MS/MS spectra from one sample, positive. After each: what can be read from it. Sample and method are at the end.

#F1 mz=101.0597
55.0547   100 = C4H7+ (CH2O2 lost), 56.0499   55, 56.9652   20, 59.0495   32 = C3H7O+ (C2H2O lost), 72.0810   8, 79.0180   14, 83.0492   18 = C5H7O+ (H2O lost), 84.0444   8, 101.0596   40 = C5H9O2+ (precursor)
Interpretation: Likely formula C5H8O2 ([M+H]+, ion C5H9O2+). Confidence 0.98. RT = 16 s.
Possible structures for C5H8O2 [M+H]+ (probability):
- 5-valerolactone, O=C1CCCCO1 0.25
- 4-pentenoic acid, C=CCCC(=O)O 0.05
- Gamma-Valerolactone, CC1CCC(=O)O1 0.05
- Glutaraldehyde, O=CCCCC=O 0.03
- other 0.62

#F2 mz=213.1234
57.0339   5 = C3H5O+, 61.0288   9 = C2H5O2+, 70.0654   28 = C4H8N+, 73.0287   22 = C3H5O2+, 81.0336   4 = C5H5O+, 84.0809   18 = C5H10N+, 85.0285   23 = C4H5O2+, 91.0389   14 = C3H7O3+, 97.0284   14 = C5H5O2+, 98.9753   4, 110.0713   8, 114.0662   6, 116.0706   7 = C5H10NO2+ (C5H7NO lost), 119.0180   7, 123.0916   54 = C7H11N2+ (C3H6O3 lost), 126.0550   4 = C6H8NO2+ (C4H9NO lost), 127.0391   8 = C6H7O3+ (C4H10N2 lost), 131.0183   4, 135.0306   5, 143.0188   9, 145.0494   8, 146.0230   4, 150.0661   5, 161.0293   8, 163.0600   6, 168.0775   6 = C9H12O3+•, 195.1121   7 = C10H15N2O2+ (H2O lost), 213.1233   100 = C10H17N2O3+ (precursor)
Interpretation: Formula only (level 4): ion C10H17N2O3+; adduct uncertain. RT = 17 s

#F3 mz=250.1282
72.0810   6 = C4H10N+, 84.0808   8 = C5H10N+, 97.0284   6 = C5H5O2+, 100.0756   11 = C5H10NO+, 101.0597   10 = C5H9O2+, 112.0756   5 = C6H10NO+, 129.0032   7, 130.0862   6 = C6H12NO2+, 136.0756   4 = C8H10NO+, 143.0189   5, 147.0137   9, 148.0148   4, 178.0862   7 = C10H12NO2+ (H8O4 lost), 186.1124   5 = C9H16NO3+ (CH2O2 + H2O lost), 189.0243   9, 190.0258   6, 196.0967   23 = C10H14NO3+ (3 H2O lost), 214.1073   22 = C10H16NO4+ (2 H2O lost), 232.1178   100 = C10H18NO5+ (H2O lost), 233.1212   5, 250.1288   20 = C10H20NO6+ (precursor)
Interpretation: Likely formula C10H19NO6 ([M+H]+, ion C10H20NO6+). Confidence 0.89. RT = 18 s.
Possible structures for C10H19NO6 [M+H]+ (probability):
- CC(C)C(NCC1(O)OCC(O)C1O)C(=O)O (in silico) 0.12
- CC(C)C(NCC(=O)C(O)C(O)CO)C(=O)O 0.08
- other 0.80

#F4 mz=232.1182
70.0654   19 = C4H8N+, 72.0810   42 = C4H10N+, 81.0335   7 = C5H5O+, 84.0808   33 = C5H10N+, 88.0757   100 = C4H10NO+, 100.0758   10 = C5H10NO+, 112.0758   6 = C6H10NO+, 115.0866   11, 116.0706   9 = C5H10NO2+, 126.0914   16 = C7H12NO+, 128.0706   27 = C6H10NO2+, 130.0862   14 = C6H12NO2+, 140.0706   9 = C7H10NO2+ (C3H8O3 lost), 143.0190   7, 147.0139   7, 159.0136   8, 168.0657   9 = C8H10NO3+ (C2H8O2 lost), 170.0812   9 = C8H12NO3+ (C2H6O2 lost), 172.0968   13 = C8H14NO3+ (C2H4O2 lost), 173.0292   9, 186.0761   11 = C8H12NO4+ (C2H6O lost), 186.1123   10 = C9H16NO3+ (CH2O2 lost), 186.9679   17, 196.0968   15 = C10H14NO3+ (2 H2O lost), 197.0914   6, 214.0695   11, 214.1066   21 = C10H16NO4+ (H2O lost), 232.1172   93 = C10H18NO5+ (precursor)
Interpretation: The ion is C10H18NO5+. Confidence 0.99. RT = 19 s

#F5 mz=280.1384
72.0810   7 = C4H10N+, 84.0808   18 = C5H10N+, 85.0285   5 = C4H5O2+, 97.0283   9 = C5H5O2+, 98.9753   5, 100.0757   6 = C5H10NO+, 101.0597   7 = C5H9O2+, 112.0756   9 = C6H10NO+, 118.0860   9 = C5H12NO2+, 126.0549   5 = C6H8NO2+, 130.0863   19 = C6H12NO2+, 138.0549   4 = C7H8NO2+, 142.0865   5 = C7H12NO2+, 144.0653   5 = C6H10NO3+, 174.9688   5, 180.0646   5 = C9H10NO3+, 191.0454   5, 196.0970   13 = C10H14NO3+ (CH8O4 lost), 204.0870   6 = C8H14NO5+ (C3H8O2 lost), 216.1233   12 = C10H18NO4+ (CH2O2 + H2O lost), 226.1074   5 = C11H16NO4+ (3 H2O lost), 234.1345   7 = C10H20NO5+ (CH2O2 lost), 244.1178   24 = C11H18NO5+ (2 H2O lost), 251.0436   6, 262.0934   7, 262.1281   100 = C11H20NO6+ (H2O lost), 263.1324   5, 280.1376   19 = C11H22NO7+ (precursor)
Interpretation: Likely formula C11H21NO7 ([M+H]+, ion C11H22NO7+). Class: Carboxylic acids and derivatives. Confidence 0.96. RT = 20 s.
Possible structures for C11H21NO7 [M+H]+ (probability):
- CC(C)C(NCC(=O)C(O)C(O)C(O)CO)C(=O)O 0.14
- N-(1-Deoxy-1-fructosyl)valine, CC(C)C(NCC1(O)OC(CO)C(O)C1O)C(=O)O 0.11
- N-(1-deoxy-fructopyranos-1-yl)-valine betaine, CC(C)C(NCC1(O)OCC(O)C(O)C1O)C(=O)O 0.09
- other 0.66

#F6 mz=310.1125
70.0654   13 = C4H8N+, 72.0810   11 = C4H10N+, 84.0444   12 = C4H6NO+, 84.0809   100 = C5H10N+, 85.0286   13 = C4H5O2+, 97.0285   11 = C5H5O2+, 110.0713   10, 116.0703   10 = C5H10NO2+, 121.0283   23 = C7H5O2+, 128.0704   11 = C6H10NO2+, 129.1024   10, 130.0498   14 = C5H8NO3+, 130.0862   45 = C6H12NO2+, 136.0755   10 = C8H10NO+, 147.1128   16, 151.0390   10 = C8H7O3+, 156.0116   10, 166.0620   10, 167.0341   19 = C8H7O4+, 179.0343   11 = C9H7O4+, 197.0449   17 = C9H9O5+, 209.0447   17 = C10H9O5+, 228.1344   22, 255.0434   10, 257.0651   13 = C11H13O7+ (2 H2O + NH3 lost), 273.0535   25, 274.0910   28 = C11H16NO7+ (2 H2O lost), 292.1009   14
Interpretation: Likely formula C11H19NO9 ([M+H]+, ion C11H20NO9+). Confidence 0.85. RT = 20 s.
Possible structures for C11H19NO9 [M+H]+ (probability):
- N-acetylneuraminate, CC(=O)NC1C(O)CC(O)(C(=O)O)OC1C(O)C(O)CO 0.28
- Aceneuramic acid, CC(=O)NC(C(O)CC(=O)C(=O)O)C(O)C(O)C(O)CO 0.09
- CC(=O)NC1C(O)CC2(OC1C(O)C(O)CO)OC2(O)O 0.04
- CC(=O)NC(C(O)C(O)CO)C1OC(O)(C(=O)O)CC1O 0.04
- other 0.55

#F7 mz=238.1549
58.0656   100 = C3H8N+, 72.0810   43 = C4H10N+, 84.0809   10 = C5H10N+, 101.1073   54 = C5H13N2+, 132.0808   13 = C9H10N+, 150.0550   31 = C8H8NO2+ (C4H12N2 lost), 176.0706   35, 221.1285   12 = C12H17N2O2+ (NH3 lost), 238.1549   18 = C12H20N3O2+ (precursor)
Interpretation: The ion is C12H20N3O2+. Class: Benzene and substituted derivatives. Confidence 0.99. RT = 20 s

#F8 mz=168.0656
73.0286   4 = C3H5O2+ (C5H5NO lost), 84.0808   4 = C5H10N+ (C3O3 lost), 84.9597   33, 95.0603   29, 96.0443   25 = C5H6NO+ (C3H4O2 lost), 102.9702   7, 114.0662   3, 120.9808   3, 122.0599   7 = C7H8NO+ (CH2O2 lost), 124.0391   3 = C6H6NO2+ (C2H4O lost), 124.0871   3, 126.0549   3 = C6H8NO2+ (C2H2O lost), 128.0191   4, 130.9817   8, 138.0548   4 = C7H8NO2+ (CH2O lost), 141.0406   3, 144.9974   17, 150.0549   65 = C8H8NO2+ (H2O lost), 151.0592   3, 168.0652   100 = C8H10NO3+ (precursor)
Interpretation: The ion is C8H10NO3+. Confidence 0.97. RT = 21 s

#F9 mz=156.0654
55.0547   4 = C4H7+, 56.9652   7, 58.0656   31 = C3H8N+ (C4H2O3 lost), 70.0654   3 = C4H8N+ (C3H2O3 lost), 72.0810   8 = C4H10N+ (C3O3 lost), 72.9373   14, 82.0652   5 = C5H8N+ (C2H2O3 lost), 83.0493   5 = C5H7O+ (C2H3NO2 lost), 84.0808   4 = C5H10N+ (C2O3 lost), 86.0601   12 = C4H8NO+ (C3H2O2 lost), 90.9477   5, 95.0604   8, 96.0444   7 = C5H6NO+ (C2H4O2 lost), 98.0600   23 = C5H8NO+ (C2H2O2 lost), 110.0599   11 = C6H8NO+ (CH2O2 lost), 110.0712   38, 111.0442   5 = C6H7O2+ (CH3NO lost), 113.9636   21, 114.0550   4 = C5H8NO2+ (C2H2O lost), 115.0865   18, 128.0704   7 = C6H10NO2+ (CO lost), 131.9742   10, 137.0710   10, 138.0549   82 = C7H8NO2+ (H2O lost), 138.1021   5, 156.0655   100 = C7H10NO3+ (precursor)
Interpretation: The ion is C7H10NO3+. Confidence 0.96. RT = 22 s

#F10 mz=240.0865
55.0547   11 = C4H7+, 83.0493   5 = C5H7O+, 101.0597   22 = C5H9O2+, 112.0393   5 = C5H6NO2+, 114.0662   5, 140.0342   100 = C6H6NO3+, 240.0867   11 = C11H14NO5+ (precursor)
Interpretation: Likely formula C11H13NO5 ([M+H]+, ion C11H14NO5+). Class: Pyridines and derivatives. Confidence 0.94. RT = 22 s

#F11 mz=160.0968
60.0812   10 = C3H10N+, 70.0653   5 = C4H8N+ (C3H6O3 lost), 86.0601   13 = C4H8NO+ (C3H6O2 lost), 86.0964   8 = C5H12N+ (C2H2O3 lost), 98.0600   73 = C5H8NO+ (C2H6O2 lost), 101.0597   20 = C5H9O2+ (C2H5NO lost), 113.9636   19, 114.1277   7, 124.0757   12 = C7H10NO+ (2 H2O lost), 131.9741   7, 142.0862   100 = C7H12NO2+ (H2O lost), 142.1225   6, 143.0898   5, 160.0968   30 = C7H14NO3+ (precursor)
Interpretation: Likely formula C7H13NO3 ([M+H]+, ion C7H14NO3+). Confidence 0.94. RT = 23 s.
Possible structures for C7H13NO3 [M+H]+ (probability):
- 1-(2,3-dihydroxypropyl)pyrrolidin-2-one, O=C1CCCN1CC(O)CO (in silico) 0.12
- other 0.88

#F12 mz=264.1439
84.0809   5, 86.0965   26 = C5H12N+, 87.0315   4, 88.0393   5 = C3H6NO2+, 98.0964   5 = C6H12N+, 115.0389   4, 122.0713   9, 131.0577   14, 132.1019   6 = C6H14NO2+, 164.1069   4 = C10H14NO+, 182.1176   21 = C10H16NO2+ (CH6O4 lost), 200.1281   100 = C10H18NO3+ (CH2O2 + H2O lost), 201.1315   6, 210.1118   4 = C11H16NO3+ (3 H2O lost), 218.1388   28 = C10H20NO4+ (CH2O2 lost), 228.1230   58 = C11H18NO4+ (2 H2O lost), 229.1262   5, 246.1334   75 = C11H20NO5+ (H2O lost), 247.1365   6, 264.1407   4
Interpretation: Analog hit: a known compound | CC(C)CC(NC(C=O)C(O)C(O)C(O)CO)C(=O)O | [M+H]+ | delta -30.0106 | -CH2O. 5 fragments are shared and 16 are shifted. Formula C11H21NO6, [M+H]+. The link is tentative. RT = 23 s

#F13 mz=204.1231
72.0447   5 = C3H6NO+, 86.0965   74 = C5H12N+, 87.0997   7, 88.0393   11 = C3H6NO2+, 98.0964   13 = C6H12N+, 112.1120   10 = C7H14N+ (C2H4O4 lost), 114.0549   24 = C5H8NO2+ (C4H10O2 lost), 126.0550   4 = C6H8NO2+ (C3H10O2 lost), 140.1069   11 = C8H14NO+ (CH2O2 + H2O lost), 144.0654   5 = C6H10NO3+ (C3H8O lost), 144.1019   16 = C7H14NO2+ (C2H4O2 lost), 158.1176   100 = C8H16NO2+ (CH2O2 lost), 159.1218   5, 204.1222   15 = C9H18NO4+ (precursor)
Interpretation: The ion is C9H18NO4+. Class: Carboxylic acids and derivatives. Confidence 1.00. RT = 24 s

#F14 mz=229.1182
70.0655   19 = C4H8N+, 72.0810   5 = C4H10N+, 81.0336   10 = C5H5O+, 84.0809   11 = C5H10N+, 86.0601   6 = C4H8NO+, 90.0550   5 = C3H8NO2+, 98.0601   8 = C5H8NO+, 100.0756   10 = C5H10NO+, 114.0662   15, 132.0768   9, 133.0757   9 = C8H9N2+ (C2H8O4 lost), 140.0706   5 = C7H10NO2+ (C3H7NO2 lost), 142.0862   9 = C7H12NO2+ (C3H5NO2 lost), 147.0917   12 = C9H11N2+ (CH6O4 lost), 151.0866   15 = C8H11N2O+ (C2H6O3 lost), 163.0864   8 = C9H11N2O+ (CH6O3 lost), 165.1025   6 = C9H13N2O+ (CH2O2 + H2O lost), 166.0494   5 = C8H8NO3+ (C2H9NO lost), 175.0866   26 = C10H11N2O+ (3 H2O lost), 181.0972   6 = C9H13N2O2+ (CH4O2 lost), 182.0806   6 = C9H12NO3+ (CH5NO lost), 183.1126   6 = C9H15N2O2+ (CH2O2 lost), 193.0972   50 = C10H13N2O2+ (2 H2O lost), 194.0812   10 = C10H12NO3+ (H2O + NH3 lost), 211.1078   54 = C10H15N2O3+ (H2O lost), 211.1440   6, 212.0916   7 = C10H14NO4+ (NH3 lost), 229.1183   100 = C10H17N2O4+ (precursor)
Interpretation: The ion is C10H17N2O4+. Confidence 0.97. RT = 24 s

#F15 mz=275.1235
70.0654   58 = C4H8N+, 84.0809   7 = C5H10N+, 112.0757   100 = C6H10NO+, 115.0867   6 = C5H11N2O+, 159.0278   10 = C6H7O5+, 163.0390   6 = C9H7O3+, 175.1076   7 = C7H15N2O3+, 197.0921   17 = C9H13N2O3+ (C2H6O3 lost), 211.0591   5 = C10H11O5+ (CH8N2O lost), 215.1029   7 = C9H15N2O4+ (C2H4O2 lost), 229.0701   5 = C10H13O6+ (CH6N2 lost), 257.1129   7 = C11H17N2O5+ (H2O lost)
Interpretation: Likely formula C11H18N2O6 ([M+H]+, ion C11H19N2O6+). Class: Carboxylic acids and derivatives. Confidence 0.99. RT = 25 s.
Possible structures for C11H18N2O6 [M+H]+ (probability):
- CC(=O)NCCCC(NC(=O)CCC(=O)O)C(=O)O (in silico) 0.11
- CC(=O)NC(CCCNC(=O)CCC(=O)O)C(=O)O (in silico) 0.06
- other 0.83

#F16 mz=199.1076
70.0654   7 = C4H8N+, 72.0812   4 = C4H10N+, 74.0967   12 = C4H12N+, 84.0808   12 = C5H10N+, 110.0601   6 = C6H8NO+ (C3H7NO2 lost), 125.0027   11, 125.0709   5 = C6H9N2O+ (C3H6O2 lost), 126.0553   5 = C6H8NO2+ (C3H7NO lost), 128.9508   19, 133.0761   14 = C8H9N2+ (CH6O3 lost), 135.0917   10 = C8H11N2+ (CH2O2 + H2O lost), 135.9453   5, 136.0756   5 = C8H10NO+ (CH5NO2 lost), 137.0707   7 = C7H9N2O+ (C2H6O2 lost), 146.9612   9, 151.0867   21 = C8H11N2O+ (CH4O2 lost), 152.0706   14 = C8H10NO2+ (CH5NO lost), 152.0822   4, 153.1021   5 = C8H13N2O+ (CH2O2 lost), 154.0863   4 = C8H12NO2+ (CH3NO lost), 158.0029   5, 158.9618   4, 163.0866   91 = C9H11N2O+ (2 H2O lost), 176.9828   5, 180.0641   6, 181.0971   87 = C9H13N2O2+ (H2O lost), 182.0808   8 = C9H12NO3+ (NH3 lost), 199.1078   100 = C9H15N2O3+ (precursor)
Interpretation: Likely formula C9H14N2O3 ([M+H]+, ion C9H15N2O3+). Confidence 0.72. RT = 25 s.
Possible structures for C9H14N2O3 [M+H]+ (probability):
- 2-Methyl-3-(2',3',4'-trihydroxybutyl)pyrazine, Cc1nccnc1CC(O)C(O)CO 0.29
- OCCc1cnc(CCO)c(CO)n1 (in silico) 0.04
- other 0.67

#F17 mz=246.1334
70.0654   38 = C4H8N+, 72.0810   30 = C4H10N+, 84.0445   11 = C4H6NO+, 84.0809   48 = C5H10N+, 86.0603   11 = C4H8NO+, 86.0965   85 = C5H12N+, 87.0317   13, 95.0605   8, 99.0441   8 = C5H7O2+, 100.0757   13 = C5H10NO+, 102.0550   15 = C4H8NO2+, 114.0551   8 = C5H8NO2+, 116.0707   10 = C5H10NO2+, 118.0864   12 = C5H12NO2+, 130.0861   14 = C6H12NO2+, 131.0578   22, 132.0657   47 = C5H10NO3+, 155.1179   8, 182.1171   30 = C10H16NO2+ (CH2O2 + H2O lost), 183.1125   17, 200.0933   14, 200.1281   100 = C10H18NO3+ (CH2O2 lost), 201.1227   30, 202.1340   8, 214.1183   8, 218.1391   14 = C10H20NO4+ (CO lost), 228.0864   10, 228.1199   40
Interpretation: The ion is C11H20NO5+. Class: Carboxylic acids and derivatives. Confidence 1.00. RT = 25 s

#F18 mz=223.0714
80.0496   12 = C5H6N+, 84.0809   7, 108.0444   100 = C6H6NO+, 134.0603   5 = C8H8NO+ (C2H3NO3 lost), 136.0391   6 = C7H6NO2+ (C3H5NO2 lost), 155.9748   9, 156.9828   5, 160.0394   9 = C9H6NO2+ (CH5NO2 lost), 162.0551   82 = C9H8NO2+ (CH3NO2 lost), 177.9566   8, 178.0503   42 = C9H8NO3+ (CH3NO lost), 178.0728   41 = C9H10N2O2+•, 195.0767   6 = C9H11N2O3+ (CO lost), 200.9724   7, 205.0971   18, 206.0448   45 = C10H8NO4+ (NH3 lost)
Interpretation: Likely formula C10H10N2O4 ([M+H]+, ion C10H11N2O4+). Confidence 0.70. RT = 27 s

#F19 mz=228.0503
68.0497   5 = C4H6N+, 70.0654   17, 74.0239   12 = C2H4NO2+, 84.0445   30 = C4H6NO+, 84.0809   14, 86.0963   5, 96.0444   11 = C5H6NO+, 97.0284   5 = C5H5O2+, 110.0601   10 = C6H8NO+, 111.0440   13 = C6H7O2+, 114.0550   9 = C5H8NO2+, 124.0391   8 = C6H6NO2+, 126.0549   6 = C6H8NO2+, 132.0769   12, 138.0550   27 = C7H8NO2+ (C2H2O4 lost), 139.0390   100 = C7H7O3+ (C2H3NO3 lost), 142.0499   5 = C6H8NO3+ (C3H2O3 lost), 154.0499   45 = C7H8NO3+ (C2H2O3 lost), 156.0655   10 = C7H10NO3+ (C2O3 lost), 163.9402   5, 168.0290   11 = C7H6NO4+ (C2H4O2 lost), 181.0968   6, 182.0449   33 = C8H8NO4+ (CH2O2 lost), 183.0764   14, 186.0397   11 = C7H8NO5+ (C2H2O lost), 200.0553   20 = C8H10NO5+ (CO lost), 209.0919   7, 228.0503   76 = C9H10NO6+ (precursor)
Interpretation: The ion is C9H10NO6+. Class: Carboxylic acids and derivatives. Confidence 0.99. RT = 30 s

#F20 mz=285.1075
70.0654   21 = C4H8N+, 72.0810   6 = C4H10N+, 84.0808   24 = C5H10N+, 98.0601   4 = C5H8NO+, 110.0713   6, 116.0705   12 = C5H10NO2+, 130.0861   7 = C6H12NO2+, 136.0757   14 = C8H10NO+, 152.0702   7 = C8H10NO2+, 156.0804   8 = C11H10N+, 161.0708   7 = C9H9N2O+, 176.0702   6 = C10H10NO2+, 178.0863   4 = C10H12NO2+, 180.0655   45 = C9H10NO3+, 182.0811   30 = C9H12NO3+, 207.0766   20 = C10H11N2O3+ (C2H6O3 lost), 208.0604   100 = C10H10NO4+ (C2H7NO2 lost), 209.0636   5, 222.0762   29 = C11H12NO4+ (CH5NO2 lost), 225.0869   29 = C10H13N2O4+ (C2H4O2 lost), 232.0603   38 = C12H10NO4+ (2 H2O + NH3 lost), 238.1539   7, 249.0867   6 = C12H13N2O4+ (2 H2O lost), 250.0705   74 = C12H12NO5+ (H2O + NH3 lost), 251.0743   6, 268.0813   6 = C12H14NO6+ (NH3 lost)
Interpretation: The ion is C12H17N2O6+. Confidence 0.99. RT = 32 s

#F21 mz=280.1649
70.0654   7 = C4H8N+, 72.0810   13 = C4H10N+, 84.0808   100 = C5H10N+, 116.0705   7 = C5H10NO2+, 120.0808   7 = C8H10N+, 123.0791   10, 130.0863   5 = C6H12NO2+, 132.0809   7 = C9H10N+, 136.0757   16 = C8H10NO+, 143.1178   12 = C7H15N2O+, 176.0706   30 = C10H10NO2+, 234.1124   6 = C13H16NO3+ (CH6N2 lost), 235.1077   15 = C12H15N2O3+ (C2H7N lost), 262.1073   6, 262.1541   5 = C14H20N3O2+ (H2O lost), 280.1648   16 = C14H22N3O3+ (precursor)
Interpretation: The ion is C14H22N3O3+. Confidence 0.95. RT = 33 s

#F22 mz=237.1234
58.0655   7 = C3H8N+, 70.0655   4 = C4H8N+, 72.0809   14 = C4H10N+, 84.0809   12 = C5H10N+, 86.0965   5 = C5H12N+, 107.0492   7 = C7H7O+, 120.0808   100 = C8H10N+, 121.0841   5, 132.0808   37 = C9H10N+, 174.0903   7 = C11H12NO+ (CH5NO2 lost), 178.0861   16 = C10H12NO2+ (C2H5NO lost), 190.0861   5 = C11H12NO2+ (CH5NO lost), 192.1019   34 = C11H14NO2+ (CH3NO lost), 213.9225   8, 219.1125   9 = C12H15N2O2+ (H2O lost), 220.1333   13, 237.1242   19 = C12H17N2O3+ (precursor)
Interpretation: Likely formula C12H16N2O3 ([M+H]+, ion C12H17N2O3+). Confidence 0.82. RT = 33 s

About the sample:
Source: Mus musculus
Acquired on: Q Exactive
Preparation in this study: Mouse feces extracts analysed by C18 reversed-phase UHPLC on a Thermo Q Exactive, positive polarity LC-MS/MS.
Material: feces
Genotype: Fpr1 knockout
Medium: normal chow diet
Data set: SEED - Fpr1
